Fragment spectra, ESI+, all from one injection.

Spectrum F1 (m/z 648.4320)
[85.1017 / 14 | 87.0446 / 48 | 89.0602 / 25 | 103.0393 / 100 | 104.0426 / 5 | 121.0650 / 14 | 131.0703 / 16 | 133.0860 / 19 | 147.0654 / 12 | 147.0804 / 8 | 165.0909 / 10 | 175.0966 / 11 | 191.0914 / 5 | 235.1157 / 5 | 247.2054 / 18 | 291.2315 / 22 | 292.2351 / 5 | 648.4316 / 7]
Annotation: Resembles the [M+NH4]+ spectrum of Nonoxynol-9 (CCCCCCCCCc1ccc(OCCOCCOCCOCCOCCOCCOCCOCCOCCO)cc1, m/z 634.4525); the precursor differs by +O -H2. Formula C33H58O11, [M+NH4]+. Treat the relationship as a lead only. It comes off at 5.4 min.
Fragment ions: 85.1017 C6H13+; 87.0446 C4H7O2+; 89.0602 C4H9O2+; 103.0393 C4H7O3+; 121.0650 C8H9O+; 131.0703 C6H11O3+; 133.0860 C6H13O3+; 147.0654 C6H11O4+; 147.0804 C10H11O+; 165.0909 C10H13O2+; 175.0966 C8H15O4+; 191.0914 C8H15O5+; 247.2054 C17H27O+; 291.2315 C19H31O2+; 648.4316 precursor

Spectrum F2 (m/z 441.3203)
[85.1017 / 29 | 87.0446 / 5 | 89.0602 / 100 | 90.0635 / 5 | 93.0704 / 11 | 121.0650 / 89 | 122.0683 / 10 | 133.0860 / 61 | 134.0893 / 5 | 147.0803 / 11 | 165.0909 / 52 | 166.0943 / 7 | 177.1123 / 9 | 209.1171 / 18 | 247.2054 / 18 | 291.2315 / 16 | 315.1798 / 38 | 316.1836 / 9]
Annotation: Ion formula C25H45O6+; adduct and structure open. Likely class: Benzene and substituted derivatives. May be an in-source fragment. (p = 0.99). It comes off at 5.5 min.
Fragment ions: 85.1017 C6H13+; 87.0446 C4H7O2+; 93.0704 C7H9+; 121.0650 C8H9O+; 147.0803 C10H11O+; 165.0909 C10H13O2+; 209.1171 C12H17O3+; 247.2054 C17H27O+; 291.2315 C19H31O2+; 315.1798 C16H27O6+

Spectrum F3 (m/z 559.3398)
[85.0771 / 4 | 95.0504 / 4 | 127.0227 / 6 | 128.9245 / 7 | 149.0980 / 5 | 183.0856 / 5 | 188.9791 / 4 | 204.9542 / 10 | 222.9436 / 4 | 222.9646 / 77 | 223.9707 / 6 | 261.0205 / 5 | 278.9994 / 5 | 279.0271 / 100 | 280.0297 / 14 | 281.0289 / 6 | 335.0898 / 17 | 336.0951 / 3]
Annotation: Not annotated. It comes off at 7.1 min.

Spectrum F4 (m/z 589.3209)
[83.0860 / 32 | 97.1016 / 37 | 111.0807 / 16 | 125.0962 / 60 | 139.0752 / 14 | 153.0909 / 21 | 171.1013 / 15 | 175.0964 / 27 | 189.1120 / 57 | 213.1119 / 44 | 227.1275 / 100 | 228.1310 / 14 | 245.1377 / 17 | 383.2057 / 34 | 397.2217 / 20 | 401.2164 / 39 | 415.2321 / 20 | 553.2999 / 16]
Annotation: Ion formula C29H49O12+; adduct and structure open. (p = 1.00). It comes off at 4.8 min.
Fragment ions: 83.0860 C6H11+; 97.1016 C7H13+; 111.0807 C7H11O+; 139.0752 C8H11O2+; 153.0909 C9H13O2+; 171.1013 C9H15O3+; 175.0964 C8H15O4+; 189.1120 C9H17O4+; 213.1119 C11H17O4+; 227.1275 C12H19O4+; 245.1377 C12H21O5+; 383.2057 C20H31O7+; 397.2217 C21H33O7+; 401.2164 C20H33O8+; 415.2321 C21H35O8+; 553.2999 C29H45O10+ (loss of 2 H2O)

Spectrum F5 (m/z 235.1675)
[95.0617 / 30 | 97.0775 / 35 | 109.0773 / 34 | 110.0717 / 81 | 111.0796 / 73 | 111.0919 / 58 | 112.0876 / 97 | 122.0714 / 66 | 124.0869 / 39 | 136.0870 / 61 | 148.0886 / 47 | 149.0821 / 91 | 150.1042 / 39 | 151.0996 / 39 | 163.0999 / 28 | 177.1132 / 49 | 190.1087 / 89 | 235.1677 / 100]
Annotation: Ion formula C11H19N6+; adduct and structure open. Another ion of the same compound would help confirm this. (p = 0.92). It comes off at 7.7 min.
Fragment ions: 110.0717 C5H8N3+; 111.0919 C6H11N2+; 112.0876 C5H10N3+; 122.0714 C6H8N3+; 124.0869 C6H10N3+; 136.0870 C7H10N3+ (loss of C4H9N3); 149.0821 C7H9N4+ (loss of C4H10N2); 190.1087 C9H12N5+ (loss of C2H7N); 235.1677 precursor

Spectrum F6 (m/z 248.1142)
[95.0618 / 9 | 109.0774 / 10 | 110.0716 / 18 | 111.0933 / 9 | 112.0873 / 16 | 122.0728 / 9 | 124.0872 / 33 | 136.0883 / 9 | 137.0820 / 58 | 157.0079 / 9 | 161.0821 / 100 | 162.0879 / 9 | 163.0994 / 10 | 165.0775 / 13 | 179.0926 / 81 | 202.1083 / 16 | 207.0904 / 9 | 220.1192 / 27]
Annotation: C11H14N5O2+ fits the precursor and fragments; [M+H]+ of C11H13N5O2. Structure not assigned. It comes off at 7.6 min.
Fragment ions: 110.0716 C5H8N3+; 112.0873 C5H10N3+; 124.0872 C6H10N3+; 137.0820 C6H9N4+; 161.0821 C8H9N4+ (loss of C3H5NO2); 165.0775 C7H9N4O+ (loss of C4H5NO); 179.0926 C8H11N4O+ (loss of C3H3NO); 202.1083 C10H12N5+ (loss of CH2O2); 220.1192 C10H14N5O+ (loss of CO)

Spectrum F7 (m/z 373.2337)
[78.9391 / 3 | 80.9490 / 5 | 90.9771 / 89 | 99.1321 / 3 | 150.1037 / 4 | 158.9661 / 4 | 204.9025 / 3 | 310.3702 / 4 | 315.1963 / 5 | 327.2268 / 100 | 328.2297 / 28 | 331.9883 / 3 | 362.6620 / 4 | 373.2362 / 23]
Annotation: Unknown. It comes off at 7.3 min.

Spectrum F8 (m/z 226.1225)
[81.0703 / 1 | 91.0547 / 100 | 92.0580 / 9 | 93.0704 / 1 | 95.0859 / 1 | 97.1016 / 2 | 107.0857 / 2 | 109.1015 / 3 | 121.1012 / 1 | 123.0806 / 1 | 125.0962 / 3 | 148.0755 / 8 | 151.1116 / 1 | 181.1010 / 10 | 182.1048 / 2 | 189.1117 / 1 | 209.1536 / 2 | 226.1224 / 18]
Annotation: Ion formula C15H16NO+; adduct and structure open. (p = 1.00). It comes off at 4.5 min.
Fragment ions: 91.0547 C7H7+; 148.0755 C9H10NO+ (loss of C6H6); 181.1010 C14H13+ (loss of CH3NO); 226.1224 precursor

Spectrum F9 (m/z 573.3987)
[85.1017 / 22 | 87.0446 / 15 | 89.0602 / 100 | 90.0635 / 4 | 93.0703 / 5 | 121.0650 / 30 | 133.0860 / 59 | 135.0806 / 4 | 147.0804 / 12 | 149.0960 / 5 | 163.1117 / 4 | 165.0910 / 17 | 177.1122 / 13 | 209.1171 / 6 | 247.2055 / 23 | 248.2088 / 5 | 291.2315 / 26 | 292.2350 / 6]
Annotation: Ion formula C31H57O9+; adduct and structure open. Likely class: Phenol ethers. (p = 0.97). It comes off at 5.4 min.
Fragment ions: 85.1017 C6H13+; 87.0446 C4H7O2+; 93.0703 C7H9+; 121.0650 C8H9O+; 147.0804 C10H11O+; 149.0960 C10H13O+; 165.0910 C10H13O2+; 209.1171 C12H17O3+; 247.2055 C17H27O+; 291.2315 C19H31O2+

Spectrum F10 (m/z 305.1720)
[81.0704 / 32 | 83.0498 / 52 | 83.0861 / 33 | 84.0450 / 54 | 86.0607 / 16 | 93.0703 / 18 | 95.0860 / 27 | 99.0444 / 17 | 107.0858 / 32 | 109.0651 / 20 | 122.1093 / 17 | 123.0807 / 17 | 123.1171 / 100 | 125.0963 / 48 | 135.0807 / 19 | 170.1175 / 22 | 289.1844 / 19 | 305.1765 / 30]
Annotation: Ion formula C16H26NaO4+; adduct and structure open. Another ion of the same compound would help confirm this. (p = 0.95). It comes off at 4.2 min.
Fragment ions: 81.0704 C6H9+; 83.0498 C5H7O+; 83.0861 C6H11+; 93.0703 C7H9+; 95.0860 C7H11+; 99.0444 C5H7O2+; 107.0858 C8H11+; 109.0651 C7H9O+; 123.1171 C9H15+

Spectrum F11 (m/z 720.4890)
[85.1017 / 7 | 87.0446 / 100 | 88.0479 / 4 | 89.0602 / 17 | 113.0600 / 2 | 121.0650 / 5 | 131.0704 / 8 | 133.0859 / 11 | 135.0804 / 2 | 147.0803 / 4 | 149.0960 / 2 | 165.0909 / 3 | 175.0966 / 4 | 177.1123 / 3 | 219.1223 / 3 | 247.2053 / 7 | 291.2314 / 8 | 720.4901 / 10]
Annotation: Likely formula C37H66O12 ([M+NH4]+, ion C37H70NO12+). Likely class: Phenol ethers. (p = 0.95). It comes off at 5.6 min.
Fragment ions: 85.1017 C6H13+; 87.0446 C4H7O2+; 89.0602 C4H9O2+; 121.0650 C8H9O+; 131.0704 C6H11O3+; 133.0859 C6H13O3+; 247.2053 C17H27O+; 291.2314 C19H31O2+; 720.4901 precursor
Structure candidates for C37H66O12 [M+NH4]+, most likely first: 0.47 CCCCCCCCCc1ccc(OCCOCCOCCOCCOCCOCCOCCOCCOCCOCCOC(C)=O)cc1; 0.53 not listed

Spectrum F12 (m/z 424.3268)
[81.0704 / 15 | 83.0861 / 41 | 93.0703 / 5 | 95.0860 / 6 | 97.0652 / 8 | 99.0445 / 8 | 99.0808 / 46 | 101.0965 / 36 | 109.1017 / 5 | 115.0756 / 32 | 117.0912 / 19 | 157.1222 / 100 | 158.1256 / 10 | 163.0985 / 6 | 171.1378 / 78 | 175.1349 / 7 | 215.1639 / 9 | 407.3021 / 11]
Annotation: Likely formula C21H42O7 ([M+NH4]+, ion C21H46NO7+). (p = 0.91). It comes off at 4.5 min.
Fragment ions: 81.0704 C6H9+; 83.0861 C6H11+; 93.0703 C7H9+; 95.0860 C7H11+; 97.0652 C6H9O+; 99.0445 C5H7O2+; 99.0808 C6H11O+; 101.0965 C6H13O+; 109.1017 C8H13+; 115.0756 C6H11O2+; 117.0912 C6H13O2+; 157.1222 C9H17O2+; 171.1378 C10H19O2+; 215.1639 C12H23O3+; 407.3021 C21H43O7+ (loss of NH3)
Structure candidates for C21H42O7 [M+NH4]+, most likely first: 0.17 C=CCOCC(C)OCC(C)OCC(C)OCC(C)OCC(C)OCC(C)O; 0.04 C=CCOCCCOCCCOCCCOCCCOCCCOCCCO (in silico); 0.79 not listed

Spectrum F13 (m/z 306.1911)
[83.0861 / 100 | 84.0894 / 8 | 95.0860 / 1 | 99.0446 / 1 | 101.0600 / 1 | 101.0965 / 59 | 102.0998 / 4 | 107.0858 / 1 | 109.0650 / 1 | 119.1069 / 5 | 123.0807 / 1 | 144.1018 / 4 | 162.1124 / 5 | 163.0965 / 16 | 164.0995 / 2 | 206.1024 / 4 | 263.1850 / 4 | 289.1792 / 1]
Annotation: Ion formula C14H28NO6+; adduct and structure open. (p = 0.94). It comes off at 3.6 min.
Fragment ions: 83.0861 C6H11+; 101.0965 C6H13O+; 119.1069 C6H15O2+; 162.1124 C7H16NO3+; 163.0965 C7H15O4+; 206.1024 C8H16NO5+

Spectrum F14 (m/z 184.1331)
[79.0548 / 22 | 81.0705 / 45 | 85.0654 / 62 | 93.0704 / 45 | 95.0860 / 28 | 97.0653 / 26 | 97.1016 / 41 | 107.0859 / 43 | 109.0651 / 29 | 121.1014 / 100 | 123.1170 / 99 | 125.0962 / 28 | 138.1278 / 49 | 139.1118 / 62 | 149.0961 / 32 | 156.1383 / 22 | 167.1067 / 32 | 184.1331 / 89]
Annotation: Ion formula C10H18NO2+; adduct and structure open. (p = 1.00). It comes off at 2.7 min.
Fragment ions: 79.0548 C6H7+; 81.0705 C6H9+; 85.0654 C5H9O+ (loss of C5H9NO); 93.0704 C7H9+ (loss of C3H9NO2); 95.0860 C7H11+ (loss of C3H7NO2); 97.0653 C6H9O+ (loss of C4H9NO); 97.1016 C7H13+ (loss of C3H5NO2); 107.0859 C8H11+ (loss of C2H7NO2); 109.0651 C7H9O+ (loss of C3H9NO); 121.1014 C9H13+ (loss of CH5NO2); 123.1170 C9H15+ (loss of CH3NO2); 138.1278 C9H16N+ (loss of CH2O2); 139.1118 C9H15O+ (loss of CH3NO); 149.0961 C10H13O+ (loss of H2O + NH3); 156.1383 C9H18NO+ (loss of CO); 167.1067 C10H15O2+ (loss of NH3); 184.1331 precursor

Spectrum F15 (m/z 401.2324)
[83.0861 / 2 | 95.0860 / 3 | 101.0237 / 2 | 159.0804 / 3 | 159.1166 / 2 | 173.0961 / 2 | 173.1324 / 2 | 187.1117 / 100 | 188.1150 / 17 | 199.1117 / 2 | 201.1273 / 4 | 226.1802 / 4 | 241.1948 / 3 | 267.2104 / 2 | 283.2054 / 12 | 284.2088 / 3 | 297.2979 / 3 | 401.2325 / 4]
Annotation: Likely formula C24H32O5 ([M+H]+, ion C24H33O5+). Likely class: Prenol lipids. (p = 0.97). It comes off at 5.2 min.
Fragment ions: 187.1117 C13H15O+; 201.1273 C14H17O+; 283.2054 C20H27O+; 401.2325 precursor
Structure candidates for C24H32O5 [M+H]+, most likely first: 0.44 Abiesadine q, CC(C)c1ccc2c(c1)C(=O)CC1C(C)(COC(=O)CCC(=O)O)CCCC21C; 0.04 COC(=O)CC(=O)OCC1(C)CCCC2(C)c3ccc(C(C)C)cc3C(=O)CC12 (in silico); 0.52 not listed

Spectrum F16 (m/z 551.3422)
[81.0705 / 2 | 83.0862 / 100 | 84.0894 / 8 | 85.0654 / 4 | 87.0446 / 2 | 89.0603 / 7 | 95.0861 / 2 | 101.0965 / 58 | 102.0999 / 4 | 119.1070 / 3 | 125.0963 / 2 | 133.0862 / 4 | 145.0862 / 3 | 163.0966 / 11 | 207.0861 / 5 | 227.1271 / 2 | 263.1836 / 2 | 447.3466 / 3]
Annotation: Ion formula C27H51O11+; adduct and structure open. Likely class: Fatty Acyls. (p = 0.92). It comes off at 5.1 min.
Fragment ions: 83.0862 C6H11+; 85.0654 C5H9O+; 89.0603 C4H9O2+; 101.0965 C6H13O+; 133.0862 C6H13O3+; 163.0966 C7H15O4+; 207.0861 C8H15O6+

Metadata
Listed for the study as a whole: Homo sapiens, environmental samples
MS platform: Orbitrap (Q-Exactive)
Study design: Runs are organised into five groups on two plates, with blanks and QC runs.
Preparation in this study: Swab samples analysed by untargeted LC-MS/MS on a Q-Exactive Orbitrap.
Run details: material: swab
